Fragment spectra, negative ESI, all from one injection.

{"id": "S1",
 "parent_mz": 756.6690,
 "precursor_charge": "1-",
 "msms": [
  {"mz": 710.663, "intensity": 100, "ann": "C44H88NO5- (CH2O2 lost)"},
  {"mz": 710.456, "intensity": 20},
  {"mz": 578.360, "intensity": 13},
  {"mz": 411.382, "intensity": 9, "ann": "C26H51O3-"},
  {"mz": 365.378, "intensity": 6, "ann": "C25H49O-"},
  {"mz": 454.422, "intensity": 6, "ann": "C28H56NO3-"},
  {"mz": 337.345, "intensity": 5, "ann": "C23H45O-"},
  {"mz": 383.351, "intensity": 5, "ann": "C24H47O3-"},
  {"mz": 620.406, "intensity": 4},
  {"mz": 438.392, "intensity": 4}
]}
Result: Composition C45H90NO7-; not identified further. Class: Sphingolipids. Estimated probability 1.00. tR 10.5 min. CE 35.

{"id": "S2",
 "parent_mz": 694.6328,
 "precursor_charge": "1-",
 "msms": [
  {"mz": 648.627, "intensity": 100, "ann": "C42H82NO3- (CH2O2 lost)"},
  {"mz": 392.387, "intensity": 34, "ann": "C26H50NO-"},
  {"mz": 648.532, "intensity": 12},
  {"mz": 237.220, "intensity": 7, "ann": "C16H29O-"},
  {"mz": 618.616, "intensity": 6, "ann": "C41H80NO2- (C2H4O3 lost)"},
  {"mz": 367.356, "intensity": 6, "ann": "C24H47O2-"},
  {"mz": 366.371, "intensity": 6, "ann": "C24H48NO-"},
  {"mz": 648.561, "intensity": 5},
  {"mz": 89.922, "intensity": 5},
  {"mz": 291.964, "intensity": 5}
]}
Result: Composition C43H84NO5-; not identified further. Class: Sphingolipids. Estimated probability 1.00. tR 10.5 min. CE 35.

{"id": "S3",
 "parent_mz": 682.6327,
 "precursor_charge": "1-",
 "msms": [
  {"mz": 636.627, "intensity": 100, "ann": "C41H82NO3- (CH2O2 lost)"},
  {"mz": 378.372, "intensity": 20, "ann": "C25H48NO-"},
  {"mz": 315.141, "intensity": 14},
  {"mz": 361.759, "intensity": 13},
  {"mz": 588.610, "intensity": 13, "ann": "C40H78NO- (C2H6O4 lost)"},
  {"mz": 86.018, "intensity": 11},
  {"mz": 405.995, "intensity": 11},
  {"mz": 84.996, "intensity": 11},
  {"mz": 134.905, "intensity": 11},
  {"mz": 96.090, "intensity": 11}
]}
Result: Composition C42H84NO5-; not identified further. Class: Sphingolipids. Estimated probability 1.00. tR 10.6 min. CE 35.

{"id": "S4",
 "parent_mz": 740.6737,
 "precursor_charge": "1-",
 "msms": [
  {"mz": 694.669, "intensity": 100, "ann": "C44H88NO4- (CH2O2 lost)"},
  {"mz": 450.429, "intensity": 11, "ann": "C29H56NO2-"},
  {"mz": 267.231, "intensity": 9, "ann": "C17H31O2-"},
  {"mz": 394.404, "intensity": 8, "ann": "C26H52NO-"},
  {"mz": 438.428, "intensity": 7, "ann": "C28H56NO2-"},
  {"mz": 395.387, "intensity": 7, "ann": "C26H51O2-"},
  {"mz": 632.168, "intensity": 6},
  {"mz": 379.278, "intensity": 6},
  {"mz": 658.649, "intensity": 5, "ann": "C44H84NO2- (CH6O4 lost)"},
  {"mz": 703.363, "intensity": 5}
]}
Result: Composition C45H90NO6-; not identified further. Class: Sphingolipids. Estimated probability 1.00. tR 10.7 min. CE 35.

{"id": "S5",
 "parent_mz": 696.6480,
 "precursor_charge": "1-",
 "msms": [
  {"mz": 650.643, "intensity": 100, "ann": "C42H84NO3- (CH2O2 lost)"},
  {"mz": 408.384, "intensity": 12, "ann": "C26H50NO2-"},
  {"mz": 392.389, "intensity": 12, "ann": "C26H50NO-"},
  {"mz": 628.313, "intensity": 11},
  {"mz": 399.002, "intensity": 11},
  {"mz": 95.079, "intensity": 10},
  {"mz": 190.974, "intensity": 9},
  {"mz": 333.699, "intensity": 9},
  {"mz": 300.219, "intensity": 9, "ann": "C16H30NO4-"}
]}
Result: Composition C43H86NO5-; not identified further. Class: Sphingolipids. Estimated probability 1.00. tR 10.7 min. CE 35.

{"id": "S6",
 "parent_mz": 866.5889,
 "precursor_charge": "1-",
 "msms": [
  {"mz": 820.583, "intensity": 100, "ann": "C47H83NO8P- (CH2O2 lost)"},
  {"mz": 688.490, "intensity": 8, "ann": "C37H71NO8P-"},
  {"mz": 367.184, "intensity": 6},
  {"mz": 820.735, "intensity": 6},
  {"mz": 504.146, "intensity": 6},
  {"mz": 435.319, "intensity": 6},
  {"mz": 510.785, "intensity": 5},
  {"mz": 508.108, "intensity": 5},
  {"mz": 107.883, "intensity": 3}
]}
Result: Composition C48H85NO10P-; not identified further. Estimated probability 0.92. tR 10.7 min. CE 35.

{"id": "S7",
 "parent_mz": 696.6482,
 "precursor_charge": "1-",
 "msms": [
  {"mz": 650.643, "intensity": 100, "ann": "C42H84NO3- (CH2O2 lost)"},
  {"mz": 392.387, "intensity": 21, "ann": "C26H50NO-"},
  {"mz": 367.354, "intensity": 8, "ann": "C24H47O2-"},
  {"mz": 602.620, "intensity": 7, "ann": "C41H80NO- (C2H6O4 lost)"},
  {"mz": 349.347, "intensity": 6, "ann": "C24H45O-"},
  {"mz": 86.112, "intensity": 6},
  {"mz": 141.076, "intensity": 5},
  {"mz": 408.381, "intensity": 5, "ann": "C26H50NO2-"},
  {"mz": 641.686, "intensity": 5},
  {"mz": 477.651, "intensity": 5}
]}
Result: Composition C43H86NO5-; not identified further. Class: Sphingolipids. Estimated probability 1.00. tR 10.8 min. CE 35.

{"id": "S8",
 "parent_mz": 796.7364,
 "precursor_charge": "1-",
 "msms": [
  {"mz": 750.730, "intensity": 100, "ann": "C48H96NO4- (CH2O2 lost)"},
  {"mz": 438.429, "intensity": 16, "ann": "C28H56NO2-"},
  {"mz": 380.934, "intensity": 9},
  {"mz": 450.432, "intensity": 9, "ann": "C29H56NO2-"},
  {"mz": 562.536, "intensity": 8},
  {"mz": 294.784, "intensity": 8},
  {"mz": 478.458, "intensity": 8, "ann": "C31H60NO2-"},
  {"mz": 163.035, "intensity": 7},
  {"mz": 155.993, "intensity": 6},
  {"mz": 117.022, "intensity": 6}
]}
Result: Composition C49H98NO6-; not identified further. Class: Sphingolipids. Estimated probability 1.00. tR 11.6 min. CE 35.

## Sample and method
Organism or sample type: Homo sapiens
Mass spectrometer: Obitrap ID-X Tribrid
Clinical group: deceased body donor
Method: HILIC, negative ESI, metabolomics
Decomposition stage: Skeletonised
Material: tibial bone
Time: 219 days post-mortem
Data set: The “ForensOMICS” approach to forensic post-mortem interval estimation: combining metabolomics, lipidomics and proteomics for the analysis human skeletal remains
